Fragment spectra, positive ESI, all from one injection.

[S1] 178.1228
58.066	19 (C3H8N+)
81.071	4 (C6H9+ (loss of C5H7NO))
88.022	8
91.054	12 (C7H7+ (loss of C4H9NO))
93.071	3 (C7H9+ (loss of C4H7NO))
95.085	4 (C7H11+ (loss of C4H5NO))
105.071	2 (C8H9+ (loss of C3H7NO))
109.103	3
113.965	3
119.049	41 (C8H7O+ (loss of C3H9N))
119.086	5 (C9H11+ (loss of C2H5NO))
120.054	4
121.103	3
133.103	3
155.976	4
161.098	2
161.134	3
178.123	100 (C11H16NO+ (precursor))
Best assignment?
Ion formula C11H16NO+; adduct and structure open. Retention time: 5.2 min.
Chance of each structure for C11H16NO [M]+: (3-formylphenyl)methyl-trimethylazanium, C[N+](C)(C)Cc1cccc(C=O)c1, p=27%; (2-formylphenyl)methyl-trimethylazanium, C[N+](C)(C)Cc1ccccc1C=O, p=27%; trimethyl(phenacyl)azanium, C[N+](C)(C)CC(=O)c1ccccc1, p=16%; (4-formylphenyl)methyl-trimethylazanium, C[N+](C)(C)Cc1ccc(C=O)cc1, p=4%; none of these, p=26%

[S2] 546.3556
86.096	12 (C5H12N+)
104.107	16 (C5H14NO+)
125.000	5 (C2H6O4P+)
184.073	100 (C5H15NO4P+)
185.077	6
Which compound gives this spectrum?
lysophosphatidylcholine; LPC 20:3; C28H52NO7P; [M+H]+. Double-bond position and branching are not determined. Retention time: 5.2 min.

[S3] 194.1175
55.055	2 (C4H7+)
58.066	18 (C3H8N+)
67.055	5 (C5H7+)
69.070	2 (C5H9+)
79.055	3 (C6H7+)
81.070	16 (C6H9+)
91.058	6
93.071	8 (C7H9+)
95.049	31 (C6H7O+ (loss of C5H9NO))
95.086	6 (C7H11+ (loss of C4H5NO2))
107.086	5 (C8H11+ (loss of C3H5NO2))
109.959	10
113.964	29
121.102	3 (C9H13+ (loss of C2H3NO2))
123.082	5
131.087	2
131.974	19
133.103	6
135.044	57 (C8H7O2+ (loss of C3H9N))
135.118	16
136.049	5
139.113	2
149.060	12 (C9H9O2+ (loss of C2H7N))
149.133	3
149.962	9
153.950	3
167.070	33
172.980	6
194.118	100 (C11H16NO2+ (precursor))
Best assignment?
Ion C11H16NO2+, likely [M+H]+ of C11H15NO2; structure open. Retention time: 5.2 min.
Chance of each structure for C11H15NO2 [M+H]+: CNC(C)Cc1cccc(C(=O)O)c1 (in silico), p=6%; 1,3-Benzodioxolylbutanamine, CCC(N)Cc1ccc2c(c1)OCO2, p=5%; 3-isocyanatoadamantan-1-ol, O=C=NC12CC3CC(CC(O)(C3)C1)C2, p=5%; none of these, p=84%

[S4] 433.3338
59.050	19 (C3H7O+)
81.070	27 (C6H9+)
83.086	9 (C6H11+)
93.071	14 (C7H9+)
95.085	36 (C7H11+)
97.101	14 (C7H13+)
105.070	12 (C8H9+)
107.086	23 (C8H11+)
109.101	37 (C8H13+)
119.086	23 (C9H11+)
121.101	16 (C9H13+)
123.118	11
131.086	11 (C10H11+)
133.103	13
135.117	15 (C10H15+)
145.101	16 (C11H13+)
147.117	24 (C11H15+)
149.132	10 (C11H17+)
159.117	21 (C12H15+)
161.133	20 (C12H17+)
173.132	12 (C13H17+)
175.148	11 (C13H19+)
187.151	10
199.148	16 (C15H19+)
201.164	11 (C15H21+)
213.164	17 (C16H21+)
215.180	12 (C16H23+)
218.154	19
241.198	15
255.210	10 (C19H27+)
271.205	15 (C19H27O+)
289.215	9 (C19H29O2+)
379.299	28 (C27H39O+ (loss of 3 H2O))
397.310	100 (C27H41O2+ (loss of 2 H2O))
398.313	34
415.322	16 (C27H43O3+ (loss of H2O))
Which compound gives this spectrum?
Ion formula C27H45O4+; adduct and structure open. Likely class: Steroids and steroid derivatives. Retention time: 5.3 min.

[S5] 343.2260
57.034	32 (C3H5O+)
67.054	59 (C5H7+)
69.034	33 (C4H5O+)
69.070	50 (C5H9+)
79.054	70 (C6H7+)
81.070	94 (C6H9+)
91.054	83 (C7H7+)
93.070	100 (C7H9+)
95.085	66 (C7H11+)
97.065	47 (C6H9O+)
105.070	75 (C8H9+)
107.085	51 (C8H11+)
109.101	35 (C8H13+)
117.070	78 (C9H9+)
119.086	75 (C9H11+)
121.101	41 (C9H13+)
129.070	56 (C10H9+)
131.086	93 (C10H11+)
133.101	63 (C10H13+)
141.070	34 (C11H9+)
143.086	66 (C11H11+)
145.101	62 (C11H13+)
147.081	25 (C10H11O+)
147.117	38 (C11H15+)
155.086	25 (C12H11+)
157.101	53 (C12H13+)
159.117	40 (C12H15+)
169.101	54 (C13H13+)
171.117	40 (C13H15+)
181.101	27 (C14H13+)
183.117	35 (C14H15+)
185.135	26
211.148	30 (C16H19+)
271.168	26 (C18H23O2+ (loss of C4H8O))
325.215	55 (C22H29O2+ (loss of H2O))
343.225	87 (C22H31O3+ (precursor))
What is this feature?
Ion formula C22H31O3+; adduct and structure open. Retention time: 5.3 min.

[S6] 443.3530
57.070	6 (C4H9+)
59.050	4 (C3H7O+)
69.070	14 (C5H9+)
81.070	16 (C6H9+)
83.086	9 (C6H11+)
95.085	18 (C7H11+)
97.101	4 (C7H13+)
107.086	4 (C8H11+)
109.101	13 (C8H13+)
121.101	5 (C9H13+)
123.117	9 (C9H15+)
137.133	6 (C10H17+)
149.096	100 (C10H13O+)
150.099	10
165.091	78 (C10H13O2+)
166.095	7
191.107	5 (C12H15O2+)
199.073	6
205.122	9 (C13H17O2+)
425.343	5 (C29H45O2+ (loss of H2O))
Annotation?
Ion formula C29H47O3+; adduct and structure open. Retention time: 5.3 min.

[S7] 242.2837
57.070	46 (C4H9+)
58.074	2
71.086	34 (C5H11+)
72.089	2
85.101	21 (C6H13+)
242.284	100 (C16H36N+ (precursor))
Identity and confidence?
Ion formula C16H36N+; adduct and structure open. Retention time: 5.3 min.

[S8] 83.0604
55.055	26
56.050	100 (C3H6N+ (loss of HCN))
74.097	5
83.060	75 (C4H7N2+ (precursor))
What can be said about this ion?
Ion C4H7N2+, likely [M+H]+ of C4H6N2; structure open. Retention time: 5.4 min.
Chance of each structure for C4H6N2 [M+H]+: Fomepizole, Cc1cn[nH]c1, p=38%; 4-methylimidazole, Cc1cnc[nH]1, p=7%; none of these, p=55%

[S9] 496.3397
60.081	5 (C3H10N+)
86.096	19 (C5H12N+)
104.107	88 (C5H14NO+)
105.110	5
125.000	6 (C2H6O4P+)
184.073	100 (C5H15NO4P+)
185.077	6
478.329	4 (C24H49NO6P+ (loss of H2O))
496.340	11 (C24H51NO7P+ (precursor))
What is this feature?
Level 3: LPC 16:0 | C24H50NO7P | [M+H]+. Retention time: 5.4 min.

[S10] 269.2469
55.055	31 (C4H7+)
57.070	100 (C4H9+)
67.055	28 (C5H7+)
69.070	98 (C5H9+)
71.086	82 (C5H11+)
79.055	11 (C6H7+)
81.070	76 (C6H9+)
83.086	81 (C6H11+)
85.065	13 (C5H9O+)
85.101	48 (C6H13+)
93.070	31 (C7H9+)
95.085	76 (C7H11+)
97.065	24 (C6H9O+)
97.101	65 (C7H13+)
107.085	36 (C8H11+)
109.101	70 (C8H13+)
111.081	19 (C7H11O+)
111.117	26 (C8H15+)
121.103	49
123.117	48 (C9H15+)
125.096	25 (C8H13O+)
127.113	12
135.117	56 (C10H15+)
137.133	22 (C10H17+)
139.112	19 (C9H15O+)
149.132	50
151.148	12 (C11H19+)
153.127	13 (C10H17O+)
155.106	12 (C9H15O2+)
163.148	33
167.143	12 (C11H19O+)
177.164	23
191.179	17 (C14H23+ (loss of C3H10O2))
233.226	39 (C17H29+ (loss of 2 H2O))
247.047	18
251.236	19 (C17H31O+ (loss of H2O))
What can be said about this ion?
Ion formula C17H33O2+; adduct and structure open. Retention time: 5.4 min.
Chance of each structure for C17H34O3 [M+H-H2O]+: methyl 7-hydroxyhexadecanoate, CCCCCCCCCC(O)CCCCCC(=O)OC, p=7%; methyl 10-hydroxyhexadecanoate, CCCCCCC(O)CCCCCCCCC(=O)OC, p=7%; methyl 8-hydroxyhexadecanoate, CCCCCCCCC(O)CCCCCCC(=O)OC, p=6%; methyl 6-hydroxyhexadecanoate, CCCCCCCCCCC(O)CCCCC(=O)OC, p=5%; methyl 9-hydroxyhexadecanoate, CCCCCCCC(O)CCCCCCCC(=O)OC, p=3%; none of these, p=72%

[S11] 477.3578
55.055	10 (C4H7+)
57.070	13 (C4H9+)
67.055	14 (C5H7+)
69.070	30 (C5H9+)
81.070	69 (C6H9+)
83.086	22 (C6H11+)
93.070	17 (C7H9+)
95.085	59 (C7H11+)
97.101	17 (C7H13+)
107.086	17 (C8H11+)
109.101	51 (C8H13+)
111.118	8 (C8H15+)
121.101	17 (C9H13+)
123.117	32 (C9H15+)
135.117	15 (C10H15+)
137.133	19 (C10H17+)
139.076	26 (C8H11O2+)
149.096	17 (C10H13O+)
149.134	15
151.077	16
163.076	15 (C10H11O2+)
163.149	8 (C12H19+)
165.054	8 (C9H9O3+)
165.091	100 (C10H13O2+)
166.095	10
167.070	12 (C9H11O3+)
175.114	7
177.091	37 (C11H13O2+)
179.070	10 (C10H11O3+)
189.127	8 (C13H17O+)
203.107	19 (C13H15O2+)
205.123	10 (C13H17O2+)
231.138	8 (C15H19O2+)
441.337	15 (C29H45O3+ (loss of 2 H2O))
447.349	9 (C28H47O4+ (loss of CH2O))
459.347	12 (C29H47O4+ (loss of H2O))
Which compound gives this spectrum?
Ion formula C29H49O5+; adduct and structure open. Likely class: Prenol lipids. Retention time: 5.4 min.

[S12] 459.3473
57.070	12 (C4H9+)
67.055	12 (C5H7+)
69.070	24 (C5H9+)
71.086	14 (C5H11+)
81.070	48 (C6H9+)
83.086	16 (C6H11+)
89.060	16
93.070	13 (C7H9+)
95.085	43 (C7H11+)
97.101	14 (C7H13+)
107.085	16 (C8H11+)
109.101	36 (C8H13+)
111.117	7 (C8H15+)
119.086	15 (C9H11+)
121.065	14 (C8H9O+)
121.101	15 (C9H13+)
123.117	23 (C9H15+)
133.086	9
133.103	8
135.117	9 (C10H15+)
137.133	11 (C10H17+)
139.076	13 (C8H11O2+)
149.096	41 (C10H13O+)
149.132	12 (C11H17+)
151.075	25 (C9H11O2+)
165.091	100 (C10H13O2+)
166.094	9
177.091	17 (C11H13O2+)
179.070	9 (C10H11O3+)
203.107	17 (C13H15O2+)
205.122	11 (C13H17O2+)
217.123	8 (C14H17O2+)
315.180	9
441.334	11 (C29H45O3+ (loss of H2O))
447.346	11
459.346	9 (C29H47O4+ (precursor))
Identity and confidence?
Ion formula C29H47O4+; adduct and structure open. Retention time: 5.4 min.

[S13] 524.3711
60.081	6 (C3H10N+)
86.096	20 (C5H12N+)
104.107	88 (C5H14NO+)
105.110	5
125.000	7 (C2H6O4P+)
184.073	100 (C5H15NO4P+)
185.077	6
524.371	8 (C26H55NO7P+ (precursor))
Annotation?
Fragments are those of a lysophosphatidylcholine. Mass fits LPC 18:0, C26H54NO7P, as [M+H]+. Retention time: 5.4 min.

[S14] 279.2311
55.018	31 (C3H3O+)
55.055	24 (C4H7+)
57.070	28 (C4H9+)
67.055	72 (C5H7+)
69.070	89 (C5H9+)
71.086	16 (C5H11+)
79.054	24 (C6H7+)
81.070	100 (C6H9+)
83.049	11 (C5H7O+)
83.086	58 (C6H11+)
91.054	10 (C7H7+)
93.070	51 (C7H9+)
95.085	96 (C7H11+)
97.065	16 (C6H9O+)
97.101	23 (C7H13+)
107.086	48 (C8H11+)
109.101	56 (C8H13+)
111.080	11 (C7H11O+)
121.101	48 (C9H13+)
123.117	27 (C9H15+)
131.086	12 (C10H11+)
133.101	10 (C10H13+)
135.081	10 (C9H11O+)
135.117	49 (C10H15+)
137.133	16 (C10H17+)
147.117	10 (C11H15+)
149.023	27
149.096	12 (C10H13O+)
149.133	18 (C11H17+)
151.148	10 (C11H19+)
153.127	76 (C10H17O+)
233.226	12 (C17H29+ (loss of CH2O2))
243.210	13 (C18H27+ (loss of 2 H2O))
257.083	10
261.220	21 (C18H29O+ (loss of H2O))
279.231	38 (C18H31O2+ (precursor))
Which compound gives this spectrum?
Ion formula C18H31O2+; adduct and structure open. Retention time: 5.5 min.

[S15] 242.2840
57.070	44 (C4H9+)
58.074	2
71.086	35 (C5H11+)
72.089	2
85.101	22 (C6H13+)
242.284	100 (C16H36N+ (precursor))
What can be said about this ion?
Ion formula C16H36N+; adduct and structure open. Retention time: 5.5 min.

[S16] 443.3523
69.070	6 (C5H9+)
81.070	14 (C6H9+)
95.085	11 (C7H11+)
109.101	9 (C8H13+)
123.117	7 (C9H15+)
149.096	25 (C10H13O+)
163.112	6 (C11H15O+)
165.091	100 (C10H13O2+)
166.094	9
177.091	7 (C11H13O2+)
191.107	5 (C12H15O2+)
205.122	11 (C13H17O2+)
Annotation?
Ion formula C29H47O3+; adduct and structure open. Retention time: 5.5 min.

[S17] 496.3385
60.081	4 (C3H10N+)
86.096	17 (C5H12N+)
104.107	79 (C5H14NO+)
105.110	4
125.000	6 (C2H6O4P+)
184.073	100 (C5H15NO4P+)
185.077	6
478.330	5 (C24H49NO6P+ (loss of H2O))
496.340	12 (C24H51NO7P+ (precursor))
Annotation?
[M+H]+ of LPC 16:0, C24H50NO7P (rule-based lipid annotation). The spectrum gives chain length, not branching or attachment site. Retention time: 5.6 min.

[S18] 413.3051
69.070	5 (C5H9+)
81.070	17 (C6H9+)
83.086	5 (C6H11+)
93.070	8 (C7H9+)
95.085	21 (C7H11+)
97.065	12 (C6H9O+)
97.101	10 (C7H13+)
107.085	13 (C8H11+)
109.065	4 (C7H9O+)
109.101	15 (C8H13+)
119.086	21 (C9H11+)
121.101	15 (C9H13+)
123.117	6 (C9H15+)
133.101	6 (C10H13+)
135.117	29 (C10H15+)
145.101	5 (C11H13+)
147.117	6 (C11H15+)
149.096	10 (C10H13O+)
149.133	11 (C11H17+)
157.101	5 (C12H13+)
159.117	5 (C12H15+)
161.096	16 (C11H13O+)
161.135	5
163.112	8 (C11H15O+)
173.096	11 (C12H13O+)
175.112	13 (C12H15O+)
177.128	5 (C12H17O+)
195.138	6 (C12H19O2+)
269.189	5 (C19H25O+)
277.215	46 (C18H29O2+)
278.219	10
367.299	14 (C26H39O+ (loss of CH2O2))
368.303	5
395.294	14 (C27H39O2+ (loss of H2O))
396.297	5
413.305	100 (C27H41O3+ (precursor))
What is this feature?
Ion C27H41O3+, likely [M+H]+ of C27H40O3; structure open. Likely class: Steroids and steroid derivatives. Retention time: 5.6 min.
Chance of each structure for C27H40O3 [M+H]+: CC(CCCC(C)C1CCC2C3C=CC4=CC(=O)CCC4(C)C3CCC12C)C(=O)O (in silico), p=15%; COC(=O)CCCCC(C)C1CCC2C3C=CC4=CC(=O)CCC4(C)C3CCC12C, p=4%; none of these, p=81%

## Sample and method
Species: Mus musculus
Mass spectrometer: Q-Exactive
Preparation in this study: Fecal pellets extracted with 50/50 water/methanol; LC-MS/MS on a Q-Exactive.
Time: collection 8
Genotype: LDLR knockout
Dose: 4 weeks
Cage: 10
Extract: 50/50 water/methanol
Medium: high-fat diet
Material: feces
Latitude and longitude as deposited: 32.84 N, 117.26 W
Treatment: intermittent hypoxia (IHH)
Setting: In chamber
Title: Mouse Fecal Metabolites
